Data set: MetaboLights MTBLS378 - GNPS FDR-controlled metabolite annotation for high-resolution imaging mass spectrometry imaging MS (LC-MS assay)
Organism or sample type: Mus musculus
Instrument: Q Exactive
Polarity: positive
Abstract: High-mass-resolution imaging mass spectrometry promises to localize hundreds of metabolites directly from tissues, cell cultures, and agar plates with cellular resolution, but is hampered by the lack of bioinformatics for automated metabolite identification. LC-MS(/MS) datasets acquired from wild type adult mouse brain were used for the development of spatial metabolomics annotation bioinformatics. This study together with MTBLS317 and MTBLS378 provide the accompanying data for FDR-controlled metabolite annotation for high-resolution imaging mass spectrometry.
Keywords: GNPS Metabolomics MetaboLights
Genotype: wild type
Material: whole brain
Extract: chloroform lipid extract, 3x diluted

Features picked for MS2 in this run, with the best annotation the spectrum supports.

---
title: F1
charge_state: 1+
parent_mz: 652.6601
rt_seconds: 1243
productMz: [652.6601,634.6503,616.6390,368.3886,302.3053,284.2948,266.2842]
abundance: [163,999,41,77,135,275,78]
ann: ["C42H86NO3+ precursor","C42H84NO2+ (loss of H2O)","C42H82NO+ (loss of 2 H2O)","C24H50NO+","C18H40NO2+","C18H38NO+","C18H36N+"]
Call: Likely formula C42H85NO3 ([M+H]+, ion C42H86NO3+). Class: Sphingolipids. (p = 0.98)

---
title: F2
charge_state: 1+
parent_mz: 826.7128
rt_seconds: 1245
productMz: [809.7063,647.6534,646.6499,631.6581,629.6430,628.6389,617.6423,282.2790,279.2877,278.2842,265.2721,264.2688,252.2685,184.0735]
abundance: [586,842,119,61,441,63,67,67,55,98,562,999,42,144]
ann: [null,null,"C43H84NO2+ (loss of C6H12O6)",null,null,"C43H82NO+ (loss of C6H14O7)",null,"C18H36NO+",null,"C19H36N+",null,"C18H34N+","C17H34N+",null]
Call: [M+H]+ of HexCer 18:1;O2/25:0, C49H95NO8 (rule-based lipid annotation).

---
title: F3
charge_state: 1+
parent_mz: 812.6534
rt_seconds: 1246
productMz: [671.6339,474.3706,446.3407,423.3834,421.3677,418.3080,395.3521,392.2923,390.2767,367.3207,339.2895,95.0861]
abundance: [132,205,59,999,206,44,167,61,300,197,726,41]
ann: ["C45H83O3+ (loss of C2H8NO4P)","C26H53NO4P+",null,"C27H51O3+","C27H49O3+","C22H45NO4P+","C25H47O3+","C20H43NO4P+","C20H41NO4P+","C23H43O3+","C21H39O3+","C7H11+"]
Call: Likely formula C47H90NO7P ([M+H]+, ion C47H91NO7P+). (p = 0.93)

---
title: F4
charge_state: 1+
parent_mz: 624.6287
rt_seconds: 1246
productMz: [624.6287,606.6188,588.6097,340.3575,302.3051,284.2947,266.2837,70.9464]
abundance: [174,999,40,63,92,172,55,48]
ann: ["C40H82NO3+ precursor","C40H80NO2+ (loss of H2O)","C40H78NO+ (loss of 2 H2O)","C22H46NO+","C18H40NO2+","C18H38NO+","C18H36N+",null]
Call: Likely formula C40H81NO3 ([M+H]+, ion C40H82NO3+). (p = 0.98)

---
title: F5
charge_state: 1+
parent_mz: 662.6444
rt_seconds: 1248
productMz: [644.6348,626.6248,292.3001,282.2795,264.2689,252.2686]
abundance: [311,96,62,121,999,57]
ann: ["C43H82NO2+ (loss of H2O)","C43H80NO+ (loss of 2 H2O)","C20H38N+","C18H36NO+","C18H34N+","C17H34N+"]
Call: Fragments are those of a ceramide. Mass fits Cer 18:1;O2/25:1, C43H83NO3, as [M+H]+. Double-bond positions are not determined.

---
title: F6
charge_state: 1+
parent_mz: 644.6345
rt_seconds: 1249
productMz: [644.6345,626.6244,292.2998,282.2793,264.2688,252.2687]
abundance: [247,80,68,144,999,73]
ann: ["C43H82NO2+ precursor","C43H80NO+ (loss of H2O)","C20H38N+","C18H36NO+","C18H34N+","C17H34N+"]
Call: Composition C43H82NO2+; not identified further. (p = 0.99) Co-elutes with F5, which gives this ion as a fragment: possibly formed in the source.

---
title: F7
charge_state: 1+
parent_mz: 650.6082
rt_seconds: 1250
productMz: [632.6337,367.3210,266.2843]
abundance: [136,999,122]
ann: [null,"C23H43O3+","C18H36N+"]
Call: Tentative composition C41H80NO4+.

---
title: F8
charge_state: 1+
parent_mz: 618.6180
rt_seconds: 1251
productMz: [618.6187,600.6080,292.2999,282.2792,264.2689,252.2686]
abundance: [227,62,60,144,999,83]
ann: ["C41H80NO2+ precursor","C41H78NO+ (loss of H2O)","C20H38N+","C18H36NO+","C18H34N+","C17H34N+"]
Call: Composition C41H80NO2+; not identified further. (p = 1.00)

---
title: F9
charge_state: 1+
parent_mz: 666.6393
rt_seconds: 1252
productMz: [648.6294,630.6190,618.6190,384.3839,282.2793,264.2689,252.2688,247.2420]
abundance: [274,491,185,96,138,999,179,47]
ann: ["C42H82NO3+ (loss of H2O)","C42H80NO2+ (loss of 2 H2O)","C41H80NO2+ (loss of CH4O2)","C24H50NO2+","C18H36NO+","C18H34N+","C17H34N+","C18H31+"]
Call: Likely formula C42H83NO4 ([M+H]+, ion C42H84NO4+). Class: Sphingolipids. (p = 0.98)

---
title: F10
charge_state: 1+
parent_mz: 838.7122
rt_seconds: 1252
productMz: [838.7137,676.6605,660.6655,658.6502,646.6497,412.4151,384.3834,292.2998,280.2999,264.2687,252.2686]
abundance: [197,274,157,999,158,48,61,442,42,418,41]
ann: ["C50H96NO8+ precursor","C44H86NO3+ (loss of C6H10O5)","C44H86NO2+ (loss of C6H10O6)","C44H84NO2+ (loss of C6H12O6)","C43H84NO2+ (loss of C7H12O6)","C26H54NO2+","C24H50NO2+","C20H38N+","C19H38N+","C18H34N+","C17H34N+"]
Call: Lipid: HexCer 44:2;O2 (C50H95NO8, [M+H]+). Only the total of carbons and double bonds is known.

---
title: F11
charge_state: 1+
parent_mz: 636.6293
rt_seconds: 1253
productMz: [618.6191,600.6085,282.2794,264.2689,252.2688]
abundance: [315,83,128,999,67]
ann: ["C41H80NO2+ (loss of H2O)","C41H78NO+ (loss of 2 H2O)","C18H36NO+","C18H34N+","C17H34N+"]
Call: Head-group and chain ions give ceramide: Cer 18:1;O2/23:0, C41H81NO3, [M+H]+. Double-bond positions are not determined.

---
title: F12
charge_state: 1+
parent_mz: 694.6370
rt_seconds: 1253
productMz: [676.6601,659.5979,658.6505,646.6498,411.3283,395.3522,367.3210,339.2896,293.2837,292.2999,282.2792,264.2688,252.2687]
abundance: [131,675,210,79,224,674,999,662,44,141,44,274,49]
ann: [null,"C43H79O4+ (loss of H2O + NH3)",null,null,null,"C25H47O3+","C23H43O3+","C21H39O3+","C20H37O+","C20H38N+","C18H36NO+","C18H34N+","C17H34N+"]
Call: Composition C43H84NO5+; not identified further. Class: Glycerolipids. (p = 0.99)

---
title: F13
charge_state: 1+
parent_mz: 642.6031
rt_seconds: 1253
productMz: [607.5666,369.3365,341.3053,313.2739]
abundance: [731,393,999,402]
ann: ["C39H75O4+ (loss of H2O + NH3)","C23H45O3+","C21H41O3+","C19H37O3+"]
Call: diacylglycerol; DG 36:0; C39H76O5; [M+NH4]+.

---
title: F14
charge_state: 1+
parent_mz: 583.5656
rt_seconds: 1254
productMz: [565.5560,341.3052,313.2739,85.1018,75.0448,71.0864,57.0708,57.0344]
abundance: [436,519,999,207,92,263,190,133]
ann: ["C37H73O3+ (loss of H2O)","C21H41O3+","C19H37O3+","C6H13+","C3H7O2+","C5H11+","C4H9+","C3H5O+"]
Call: Composition C37H75O4+; not identified further. (p = 1.00)

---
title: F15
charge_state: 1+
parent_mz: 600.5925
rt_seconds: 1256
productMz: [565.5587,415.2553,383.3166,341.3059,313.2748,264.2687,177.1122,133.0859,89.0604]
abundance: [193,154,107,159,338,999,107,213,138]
ann: [null,null,null,null,"C19H37O3+","C18H34N+",null,null,null]
Call: Composition C37H78NO4+; not identified further. Class: Glycerolipids. (p = 0.99)

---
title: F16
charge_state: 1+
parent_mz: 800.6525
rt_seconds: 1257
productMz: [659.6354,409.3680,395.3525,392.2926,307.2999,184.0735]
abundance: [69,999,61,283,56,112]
ann: ["C44H83O3+ (loss of C2H8NO4P)","C26H49O3+","C25H47O3+","C20H43NO4P+","C21H39O+",null]
Call: Composition C46H91NO7P+; not identified further. (p = 0.97)

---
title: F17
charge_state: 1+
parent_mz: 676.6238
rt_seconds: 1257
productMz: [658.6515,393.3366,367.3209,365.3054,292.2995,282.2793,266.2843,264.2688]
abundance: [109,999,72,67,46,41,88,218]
ann: [null,"C25H45O3+","C23H43O3+","C23H41O3+","C20H38N+","C18H36NO+","C18H36N+","C18H34N+"]
Call: Composition C43H82NO4+; not identified further. (p = 0.99)

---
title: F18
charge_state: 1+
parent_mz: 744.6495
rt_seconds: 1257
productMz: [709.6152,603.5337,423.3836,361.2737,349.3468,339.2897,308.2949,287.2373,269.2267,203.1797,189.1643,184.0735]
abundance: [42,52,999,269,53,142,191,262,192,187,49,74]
ann: ["C47H81O4+ (loss of H2O + NH3)","C39H71O4+ (loss of C8H15NO)","C27H51O3+","C23H37O3+","C24H45O+","C21H39O3+","C20H38NO+","C20H31O+","C20H29+","C15H23+","C14H21+",null]
Call: Level 3: DG 20:4_24:1 | C47H82O5 | [M+NH4]+. Double-bond positions are not determined.

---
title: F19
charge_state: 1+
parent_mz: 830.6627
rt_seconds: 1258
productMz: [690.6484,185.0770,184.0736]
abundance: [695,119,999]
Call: Lipid PE 42:1 (C47H92NO8P, [M+H]+); chains and positions are not fixed. (p = 0.95)

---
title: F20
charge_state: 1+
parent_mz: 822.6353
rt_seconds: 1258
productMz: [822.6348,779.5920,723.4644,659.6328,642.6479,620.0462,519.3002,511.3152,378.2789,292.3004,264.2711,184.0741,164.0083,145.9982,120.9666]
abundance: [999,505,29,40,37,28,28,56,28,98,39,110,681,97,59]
ann: ["C46H90NNaO7P+ precursor","C44H85NaO7P+ (loss of C2H5N)",null,null,null,null,null,"C26H49NaO6P+","C26H36NO+","C20H38N+",null,null,"C2H8NNaO4P+","C2H6NNaO3P+",null]
Call: Tentative composition C46H90NNaO7P+.

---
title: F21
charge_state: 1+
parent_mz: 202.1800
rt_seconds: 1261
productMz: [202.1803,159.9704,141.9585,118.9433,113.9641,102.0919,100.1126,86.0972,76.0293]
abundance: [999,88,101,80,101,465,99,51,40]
ann: ["C11H24NO2+ precursor",null,null,null,null,"C5H12NO+ (loss of C6H12O)","C6H14N+ (loss of C5H10O2)","C5H12N+ (loss of C6H12O2)",null]
Call: Composition C11H24NO2+; not identified further. (p = 0.99).
Chance of each structure: Cyclohexyl isovalerate, CC(C)CC(=O)OC1CCCCC1 as [M+NH4]+ (18%) | 4-Hydroxy-1-(2-hydroxyethyl)-2,2,6,6-tetramethylpiperidine, CC1(C)CC(O)CC(C)(C)N1CCO as [M+H]+ (4%) | 2-Hexenyl 2-methylbutyrate, CCCC=CCOC(=O)C(C)CC as [M+NH4]+ (3%) | not listed (75%)

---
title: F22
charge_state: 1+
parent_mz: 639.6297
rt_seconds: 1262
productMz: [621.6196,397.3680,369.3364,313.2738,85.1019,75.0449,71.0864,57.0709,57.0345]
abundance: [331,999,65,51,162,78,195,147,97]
ann: ["C41H81O3+ (loss of H2O)","C25H49O3+","C23H45O3+","C19H37O3+","C6H13+","C3H7O2+","C5H11+","C4H9+","C3H5O+"]
Call: Composition C41H83O4+; not identified further. (p = 0.99)

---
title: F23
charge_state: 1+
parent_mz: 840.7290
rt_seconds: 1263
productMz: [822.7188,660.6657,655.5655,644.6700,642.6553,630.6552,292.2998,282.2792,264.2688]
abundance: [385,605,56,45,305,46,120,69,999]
ann: ["C50H96NO7+ (loss of H2O)","C44H86NO2+ (loss of C6H12O6)",null,"C44H86NO+ (loss of C6H12O7)","C44H84NO+ (loss of C6H14O7)","C43H84NO+","C20H38N+","C18H36NO+","C18H34N+"]
Call: Head-group and chain ions give hexosylceramide: HexCer 18:1;O2/26:0, C50H97NO8, [M+H]+. Double-bond positions are not determined.

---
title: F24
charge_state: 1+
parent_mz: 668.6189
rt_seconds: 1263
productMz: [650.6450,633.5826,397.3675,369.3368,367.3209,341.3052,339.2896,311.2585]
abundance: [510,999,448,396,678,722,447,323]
ann: [null,"C41H77O4+ (loss of H2O + NH3)","C25H49O3+","C23H45O3+","C23H43O3+","C21H41O3+","C21H39O3+","C19H35O3+"]
Call: Lipid: DG 38:1 (C41H78O5, [M+NH4]+). Only the total of carbons and double bonds is known.

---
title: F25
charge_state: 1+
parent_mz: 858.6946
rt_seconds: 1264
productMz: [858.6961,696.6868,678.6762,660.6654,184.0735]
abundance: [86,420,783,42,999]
ann: ["C49H97NO8P+ precursor","C44H90NO4+ (loss of C5H7O4P)","C44H88NO3+ (loss of C5H9O5P)","C44H86NO2+ (loss of C5H11O6P)",null]
Call: Lipid: PC 41:1 (C49H96NO8P, [M+H]+).

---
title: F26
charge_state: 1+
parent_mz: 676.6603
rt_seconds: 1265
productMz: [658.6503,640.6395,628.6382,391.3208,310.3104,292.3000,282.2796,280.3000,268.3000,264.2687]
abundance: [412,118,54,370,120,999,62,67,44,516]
ann: ["C44H84NO2+ (loss of H2O)","C44H82NO+ (loss of 2 H2O)","C43H82NO+ (loss of CH4O2)",null,"C20H40NO+","C20H38N+","C18H36NO+","C19H38N+","C18H38N+","C18H34N+"]
Call: Fragments are those of a ceramide. Mass fits Cer 44:2;O2, C44H85NO3, as [M+H]+. Only the total of carbons and double bonds is known.

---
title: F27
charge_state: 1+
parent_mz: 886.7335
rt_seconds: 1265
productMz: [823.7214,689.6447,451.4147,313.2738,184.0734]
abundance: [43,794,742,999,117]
ann: [null,"C45H85O4+ (loss of C6H15NO6)","C29H55O3+","C19H37O3+",null]
Call: Head-group and chain ions give monogalactosyldiacylglycerol: MGDG 16:0_26:1, C51H96O10, [M+NH4]+.

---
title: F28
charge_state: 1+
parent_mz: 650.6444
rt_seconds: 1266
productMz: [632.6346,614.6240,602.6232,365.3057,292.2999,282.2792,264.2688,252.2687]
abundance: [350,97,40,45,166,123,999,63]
ann: ["C42H82NO2+ (loss of H2O)","C42H80NO+ (loss of 2 H2O)","C41H80NO+ (loss of CH4O2)",null,"C20H38N+","C18H36NO+","C18H34N+","C17H34N+"]
Call: Level 3: Cer 18:1;O2/24:0 | C42H83NO3 | [M+H]+. Double-bond positions are not determined.

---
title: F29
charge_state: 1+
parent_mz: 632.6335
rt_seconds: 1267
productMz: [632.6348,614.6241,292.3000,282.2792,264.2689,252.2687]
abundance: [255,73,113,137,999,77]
ann: ["C42H82NO2+ precursor","C42H80NO+ (loss of H2O)","C20H38N+","C18H36NO+","C18H34N+","C17H34N+"]
Call: Composition C42H82NO2+; not identified further. (p = 1.00)
